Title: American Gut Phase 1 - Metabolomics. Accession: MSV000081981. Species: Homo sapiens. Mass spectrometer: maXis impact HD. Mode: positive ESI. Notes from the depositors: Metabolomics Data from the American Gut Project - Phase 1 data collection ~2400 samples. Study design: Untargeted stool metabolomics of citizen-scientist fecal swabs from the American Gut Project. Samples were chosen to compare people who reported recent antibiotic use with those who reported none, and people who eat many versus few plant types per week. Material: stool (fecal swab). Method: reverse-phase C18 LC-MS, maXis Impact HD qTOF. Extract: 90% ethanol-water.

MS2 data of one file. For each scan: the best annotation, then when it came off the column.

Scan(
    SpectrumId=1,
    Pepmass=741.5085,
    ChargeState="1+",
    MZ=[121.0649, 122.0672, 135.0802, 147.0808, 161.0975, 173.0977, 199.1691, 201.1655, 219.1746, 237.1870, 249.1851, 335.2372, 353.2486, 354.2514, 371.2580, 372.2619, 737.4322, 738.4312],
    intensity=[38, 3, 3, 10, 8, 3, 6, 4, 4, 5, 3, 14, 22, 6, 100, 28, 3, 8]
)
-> The ion is C48H69O6+. Estimated probability 0.99. It comes off at 5.6 min.
Peak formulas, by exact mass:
m/z 371.2580 C24H35O3+
m/z 353.2486 C24H33O2+
m/z 335.2372 C24H31O+
m/z 219.1746 C15H23O+
m/z 199.1691 C12H23O2+
m/z 147.0808 C10H11O+
m/z 121.0649 C8H9O+

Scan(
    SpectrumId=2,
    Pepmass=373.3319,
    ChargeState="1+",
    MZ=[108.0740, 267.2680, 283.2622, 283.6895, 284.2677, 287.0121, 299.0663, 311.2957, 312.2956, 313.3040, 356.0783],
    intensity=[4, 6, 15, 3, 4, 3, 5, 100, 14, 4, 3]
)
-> Likely formula C22H44O4 ([M+H]+, ion C22H45O4+). Estimated probability 0.91. It comes off at 8.2 min.
Peak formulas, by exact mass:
m/z 311.2957 C20H39O2+
m/z 267.2680 C18H35O+
Candidates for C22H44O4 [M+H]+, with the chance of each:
2-(2-hydroxyethoxy)ethyl octadecanoate, CCCCCCCCCCCCCCCCCC(=O)OCCOCCO 38%
2-(2-hydroxyethoxy)ethyl 16-methylheptadecanoate, CC(C)CCCCCCCCCCCCCCC(=O)OCCOCCO 10%
2-(2-hydroxyethoxy)ethyl 2-octyldecanoate, CCCCCCCCC(CCCCCCCC)C(=O)OCCOCCO 6%
none of these 46%

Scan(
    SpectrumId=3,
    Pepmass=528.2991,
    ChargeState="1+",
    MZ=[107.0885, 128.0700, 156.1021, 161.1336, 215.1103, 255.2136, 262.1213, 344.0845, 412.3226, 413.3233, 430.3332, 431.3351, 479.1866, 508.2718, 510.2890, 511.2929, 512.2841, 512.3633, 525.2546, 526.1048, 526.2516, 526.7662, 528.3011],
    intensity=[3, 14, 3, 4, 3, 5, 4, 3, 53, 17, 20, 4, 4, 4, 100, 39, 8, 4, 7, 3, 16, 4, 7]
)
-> Likely formula C27H45NO7S ([M+H]+, ion C27H46NO7S+). Estimated probability 0.93. It comes off at 3.0 min.
Peak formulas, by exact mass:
m/z 528.3011 precursor
m/z 510.2890 C27H44NO6S+
m/z 430.3332 C27H44NO3+
m/z 255.2136 C16H31S+
m/z 161.1336 C12H17+
m/z 128.0700 C6H10NO2+

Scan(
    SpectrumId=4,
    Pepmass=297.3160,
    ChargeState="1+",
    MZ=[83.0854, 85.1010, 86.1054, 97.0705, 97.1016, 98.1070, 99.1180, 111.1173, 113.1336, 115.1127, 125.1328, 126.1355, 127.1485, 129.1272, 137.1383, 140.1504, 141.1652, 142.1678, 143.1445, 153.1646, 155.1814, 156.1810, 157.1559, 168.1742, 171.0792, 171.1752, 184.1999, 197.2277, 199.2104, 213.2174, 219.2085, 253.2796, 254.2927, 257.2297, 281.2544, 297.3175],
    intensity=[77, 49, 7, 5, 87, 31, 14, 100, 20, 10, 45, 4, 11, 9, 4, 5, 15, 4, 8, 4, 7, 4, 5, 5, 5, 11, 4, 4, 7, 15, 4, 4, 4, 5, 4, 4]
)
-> The ion is C20H41O+. Estimated probability 0.98. It comes off at 7.6 min.
Peak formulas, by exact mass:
m/z 297.3175 precursor
m/z 171.1752 C11H23O+
m/z 153.1646 C11H21+
m/z 129.1272 C8H17O+
m/z 127.1485 C9H19+
m/z 125.1328 C9H17+
m/z 115.1127 C7H15O+
m/z 111.1173 C8H15+
m/z 97.1016 C7H13+
m/z 85.1010 C6H13+
m/z 83.0854 C6H11+

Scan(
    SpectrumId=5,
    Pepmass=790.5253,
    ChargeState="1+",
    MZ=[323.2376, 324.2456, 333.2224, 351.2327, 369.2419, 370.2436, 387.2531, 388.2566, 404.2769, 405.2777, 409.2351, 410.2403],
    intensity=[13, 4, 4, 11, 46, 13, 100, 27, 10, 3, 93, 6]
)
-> The ion is C48H72NO8+. Another ion of the same compound would help confirm this. Estimated probability 0.93. It comes off at 4.7 min.
Peak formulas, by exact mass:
m/z 387.2531 C24H35O4+
m/z 369.2419 C24H33O3+
m/z 351.2327 C24H31O2+
m/z 323.2376 C23H31O+

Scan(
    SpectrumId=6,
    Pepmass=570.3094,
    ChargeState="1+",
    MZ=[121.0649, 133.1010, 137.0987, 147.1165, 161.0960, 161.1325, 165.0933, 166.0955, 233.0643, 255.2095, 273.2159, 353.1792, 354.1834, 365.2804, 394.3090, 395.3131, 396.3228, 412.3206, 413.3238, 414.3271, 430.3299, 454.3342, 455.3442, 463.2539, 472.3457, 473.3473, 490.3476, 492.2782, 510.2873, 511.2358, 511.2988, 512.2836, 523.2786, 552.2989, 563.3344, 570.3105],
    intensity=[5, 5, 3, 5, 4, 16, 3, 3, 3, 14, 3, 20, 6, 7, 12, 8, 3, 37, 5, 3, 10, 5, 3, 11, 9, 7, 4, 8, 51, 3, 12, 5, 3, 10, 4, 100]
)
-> Likely formula C29H47NO8S ([M+H]+, ion C29H48NO8S+). Likely class: Steroids and steroid derivatives. Estimated probability 0.92. It comes off at 3.7 min.
Peak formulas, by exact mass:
m/z 570.3105 precursor
m/z 552.2989 C29H46NO7S+
m/z 511.2358 C26H39O8S+
m/z 510.2873 C27H44NO6S+
m/z 492.2782 C27H42NO5S+
m/z 454.3342 C26H48NO3S+
m/z 412.3206 C27H42NO2+
m/z 394.3090 C24H42O4+•
m/z 353.1792 C19H29O4S+
m/z 233.0643 C13H13O2S+
m/z 161.1325 C12H17+
m/z 161.0960 C11H13O+
m/z 147.1165 C11H15+
m/z 133.1010 C10H13+
m/z 121.0649 C8H9O+

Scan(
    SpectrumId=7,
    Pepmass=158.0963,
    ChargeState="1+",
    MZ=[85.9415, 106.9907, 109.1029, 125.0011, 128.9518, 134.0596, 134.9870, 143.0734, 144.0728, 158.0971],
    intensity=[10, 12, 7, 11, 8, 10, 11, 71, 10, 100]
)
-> The ion is C11H12N+. May be an in-source fragment. Estimated probability 0.99. It comes off at 2.1 min.
Peak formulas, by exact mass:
m/z 158.0971 precursor
m/z 143.0734 C10H9N+•

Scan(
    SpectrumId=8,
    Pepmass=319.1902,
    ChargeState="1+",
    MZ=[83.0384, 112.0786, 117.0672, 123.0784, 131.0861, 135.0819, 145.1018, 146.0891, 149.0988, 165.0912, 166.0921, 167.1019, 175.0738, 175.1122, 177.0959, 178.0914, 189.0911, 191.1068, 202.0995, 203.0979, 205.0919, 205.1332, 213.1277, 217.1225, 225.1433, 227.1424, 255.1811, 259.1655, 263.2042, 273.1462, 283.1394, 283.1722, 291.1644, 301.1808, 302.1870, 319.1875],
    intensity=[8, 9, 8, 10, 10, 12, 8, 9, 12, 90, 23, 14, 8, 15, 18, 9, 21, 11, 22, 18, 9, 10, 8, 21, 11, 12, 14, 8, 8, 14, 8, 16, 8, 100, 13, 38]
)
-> The ion is C19H27O4+. Estimated probability 0.99. It comes off at 4.6 min.
Peak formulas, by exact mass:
m/z 319.1875 precursor
m/z 301.1808 C19H25O3+
m/z 227.1424 C16H19O+
m/z 217.1225 C14H17O2+
m/z 213.1277 C15H17O+
m/z 202.0995 C13H14O2+•
m/z 191.1068 C12H15O2+
m/z 189.0911 C12H13O2+
m/z 175.1122 C12H15O+
m/z 165.0912 C10H13O2+
m/z 145.1018 C11H13+
m/z 131.0861 C10H11+
